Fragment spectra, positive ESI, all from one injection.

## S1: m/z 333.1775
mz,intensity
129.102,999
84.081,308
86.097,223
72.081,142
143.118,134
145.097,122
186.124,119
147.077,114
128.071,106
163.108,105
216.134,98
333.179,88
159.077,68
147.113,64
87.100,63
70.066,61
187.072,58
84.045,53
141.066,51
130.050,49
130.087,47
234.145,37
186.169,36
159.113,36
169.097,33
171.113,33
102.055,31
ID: Ion C13H25N4O6+, likely [M+H]+ of C13H24N4O6; structure open. Likely class: Polypeptides. (p = 0.96). Retention time: 0.6 min.

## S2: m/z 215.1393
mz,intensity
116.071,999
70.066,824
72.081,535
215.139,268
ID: Level 2: Valylproline | C10H18N2O3 | [M+H]+ | CC(C)C(N)C(=O)N1CCCC1C(=O)O. (Organic acids and derivatives > Carboxylic acids and derivatives). Retention time: 0.7 min.

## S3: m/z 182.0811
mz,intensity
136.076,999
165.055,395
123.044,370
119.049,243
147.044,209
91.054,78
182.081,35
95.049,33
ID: [M+H]+ of Tyrosine (C9H11NO3); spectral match. NC(Cc1ccc(O)cc1)C(=O)O. (Organic acids and derivatives / Carboxylic acids and derivatives). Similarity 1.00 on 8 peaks. Retention time: 0.7 min.

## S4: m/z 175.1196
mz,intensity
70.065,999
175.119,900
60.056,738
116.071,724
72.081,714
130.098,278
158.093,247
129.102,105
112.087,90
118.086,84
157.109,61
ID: Neutral formula C6H14N4O2 ([M+H]+); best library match Arginine, SMILES N=C(N)NCCCC(N)C(=O)O. Class: Organic acids and derivatives / Carboxylic acids and derivatives. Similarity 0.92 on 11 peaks. Retention time: 0.7 min.

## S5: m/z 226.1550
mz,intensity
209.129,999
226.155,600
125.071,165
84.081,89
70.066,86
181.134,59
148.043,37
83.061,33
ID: Ion C11H20N3O2+, likely [M+H]+ of C11H19N3O2; structure open. Likely class: Carboxylic acids and derivatives. (p = 0.81). Retention time: 0.7 min.
Possible structures for C11H19N3O2 [M+H]+ (probability): NCCCCC1NC(=O)C2CCCN2C1=O: 0.30 | other: 0.70

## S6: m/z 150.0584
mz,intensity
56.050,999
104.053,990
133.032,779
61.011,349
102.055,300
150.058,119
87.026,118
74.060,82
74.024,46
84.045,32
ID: [M+H]+, C5H11NO2S, CSCCC(N)C(=O)O, Methionine [level 2]. (Carboxylic acids and derivatives). Retention time: 0.7 min.

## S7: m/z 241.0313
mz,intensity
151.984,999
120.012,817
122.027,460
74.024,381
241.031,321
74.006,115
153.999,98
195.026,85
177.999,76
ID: Level 2: Cystine | C6H12N2O4S2 | [M+H]+ | NC(CSSCC(N)C(=O)O)C(=O)O. Compound class: Carboxylic acids and derivatives. Retention time: 0.7 min.

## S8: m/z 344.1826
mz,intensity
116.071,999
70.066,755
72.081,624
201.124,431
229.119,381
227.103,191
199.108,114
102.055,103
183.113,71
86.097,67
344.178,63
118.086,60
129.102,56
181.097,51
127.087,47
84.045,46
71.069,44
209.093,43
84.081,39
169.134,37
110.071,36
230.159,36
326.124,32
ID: Ion C15H26N3O6+, likely [M+H]+ of C15H25N3O6; structure open. Likely class: Carboxylic acids and derivatives. (p = 0.90). Retention time: 0.7 min.

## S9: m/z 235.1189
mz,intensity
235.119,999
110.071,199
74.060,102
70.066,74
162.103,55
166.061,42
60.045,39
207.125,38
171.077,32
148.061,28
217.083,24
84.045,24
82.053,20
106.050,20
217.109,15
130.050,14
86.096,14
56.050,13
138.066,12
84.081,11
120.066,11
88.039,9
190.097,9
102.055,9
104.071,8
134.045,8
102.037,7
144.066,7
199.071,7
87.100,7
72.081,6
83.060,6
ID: The ion is C11H15N4O2+. Likely class: Carboxylic acids and derivatives. (p = 1.00). Retention time: 0.8 min.

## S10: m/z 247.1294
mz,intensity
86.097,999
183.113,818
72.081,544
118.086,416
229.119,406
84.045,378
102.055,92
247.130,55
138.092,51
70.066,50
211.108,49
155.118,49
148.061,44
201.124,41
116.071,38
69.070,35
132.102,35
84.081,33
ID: Ion C10H19N2O5+, likely [M+H]+ of C10H18N2O5; structure open. Likely class: Carboxylic acids and derivatives. (p = 1.00). Retention time: 0.8 min.
Possible structures for C10H18N2O5 [M+H]+ (probability): H-glu-val-oh, CC(C)C(NC(=O)C(N)CCC(=O)O)C(=O)O: 0.42 | gamma-glutamylvaline, CC(C)C(NC(=O)CCC(N)C(=O)O)C(=O)O: 0.11 | other: 0.47

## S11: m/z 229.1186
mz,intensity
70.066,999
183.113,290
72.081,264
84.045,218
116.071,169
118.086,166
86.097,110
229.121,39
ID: The ion is C10H17N2O4+. Likely class: Carboxylic acids and derivatives. (p = 1.00). Retention time: 0.8 min.

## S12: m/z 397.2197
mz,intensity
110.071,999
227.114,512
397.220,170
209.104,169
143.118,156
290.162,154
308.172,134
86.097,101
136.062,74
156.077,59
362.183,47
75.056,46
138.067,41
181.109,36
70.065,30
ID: Ion C17H29N6O5+, likely [M+H]+ of C17H28N6O5; structure open. Likely class: Polypeptides. (p = 1.00). Retention time: 0.9 min.
Possible structures for C17H28N6O5 [M+H]+ (probability): CC(C)CC(NC(=O)CN)C(=O)NC(Cc1cnc[nH]1)C(=O)NC(C)C(=O)O (in silico): 0.12 | CCC(C)C(NC(=O)CN)C(=O)NC(Cc1cnc[nH]1)C(=O)NC(C)C(=O)O (in silico): 0.10 | other: 0.78

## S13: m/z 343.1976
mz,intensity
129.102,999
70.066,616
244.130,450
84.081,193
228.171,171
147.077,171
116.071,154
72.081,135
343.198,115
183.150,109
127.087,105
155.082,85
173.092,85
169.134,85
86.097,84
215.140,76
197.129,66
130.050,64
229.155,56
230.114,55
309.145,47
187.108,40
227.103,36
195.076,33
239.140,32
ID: Ion C15H27N4O5+, likely [M+H]+ of C15H26N4O5; structure open. (p = 0.75). Retention time: 0.9 min.

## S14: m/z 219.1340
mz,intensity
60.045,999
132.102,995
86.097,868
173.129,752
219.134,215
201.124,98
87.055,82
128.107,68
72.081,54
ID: Level 2: Serylleucine | C9H18N2O4 | [M+H]+ | CC(C)CC(NC(=O)C(N)CO)C(=O)O Stereochemistry is not determined. (Organic acids and derivatives > Carboxylic acids and derivatives). Retention time: 0.9 min.

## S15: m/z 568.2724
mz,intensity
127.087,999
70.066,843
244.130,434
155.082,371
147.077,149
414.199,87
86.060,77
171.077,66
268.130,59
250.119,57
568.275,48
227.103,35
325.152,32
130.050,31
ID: Ion C24H38N7O9+, likely [M+H]+ of C24H37N7O9; structure open. Likely class: Polypeptides. (p = 0.97). Retention time: 0.9 min.
Possible structures for C24H37N7O9 [M+H]+ (probability): CC(NC(=O)C1CCCN1C(=O)CNC(=O)C1CC(O)CN1C(=O)C1CCCN1C(=O)CN)C(=O)NCC(=O)O (in silico): 0.18 | other: 0.82

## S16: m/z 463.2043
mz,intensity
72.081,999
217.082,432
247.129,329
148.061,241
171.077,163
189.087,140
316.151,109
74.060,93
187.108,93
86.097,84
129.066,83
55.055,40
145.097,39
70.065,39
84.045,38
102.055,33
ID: Ion C18H31N4O10+, likely [M+H]+ of C18H30N4O10; structure open. Likely class: Polypeptides. (p = 1.00). Retention time: 0.9 min.
Possible structures for C18H30N4O10 [M+H]+ (probability): CC(C)C(NC(=O)C(CC(=O)O)NC(=O)C(N)C(C)O)C(=O)NC(CCC(=O)O)C(=O)O (in silico): 0.21 | other: 0.79

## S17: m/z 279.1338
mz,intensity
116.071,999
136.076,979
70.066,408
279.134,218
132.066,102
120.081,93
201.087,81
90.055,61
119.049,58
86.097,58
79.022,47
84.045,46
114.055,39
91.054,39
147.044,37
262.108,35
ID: Neutral formula C14H18N2O4 ([M+H]+); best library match tyrosyl-proline, SMILES NC(Cc1ccc(O)cc1)C(=O)N1CCCC1C(=O)O. Class: Organic acids and derivatives > Carboxylic acids and derivatives. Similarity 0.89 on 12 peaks. Retention time: 0.9 min.

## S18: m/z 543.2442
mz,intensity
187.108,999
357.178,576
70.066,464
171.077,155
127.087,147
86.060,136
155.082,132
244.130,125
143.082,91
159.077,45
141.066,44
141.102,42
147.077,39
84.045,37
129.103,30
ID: Ion C22H35N6O10+, likely [M+H]+ of C22H34N6O10; structure open. (p = 0.92). Retention time: 0.9 min.
Possible structures for C22H34N6O10 [M+H]+ (probability): CC(NC(=O)C1CCCN1C(=O)CNC(=O)C1CC(O)CN1C(=O)C(CCC(=O)O)NC(=O)CN)C(=O)O (in silico): 0.19 | other: 0.81

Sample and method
Species: Bacteroides thetaiotaomicron
MS platform: Q Exactive
Preparation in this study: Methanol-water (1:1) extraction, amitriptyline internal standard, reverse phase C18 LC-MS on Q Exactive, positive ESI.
Dose: 100 uL
Medium: diluted BHI
Setting: anaerobic
Time: 24 h
Treatment: none (BHI only)
Method: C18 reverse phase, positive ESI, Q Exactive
Extract: methanol-water (1:1)
Strain: VPI-5482
Material: culture supernatant
Data set: Bacteroides thetaiotaomicron
Repository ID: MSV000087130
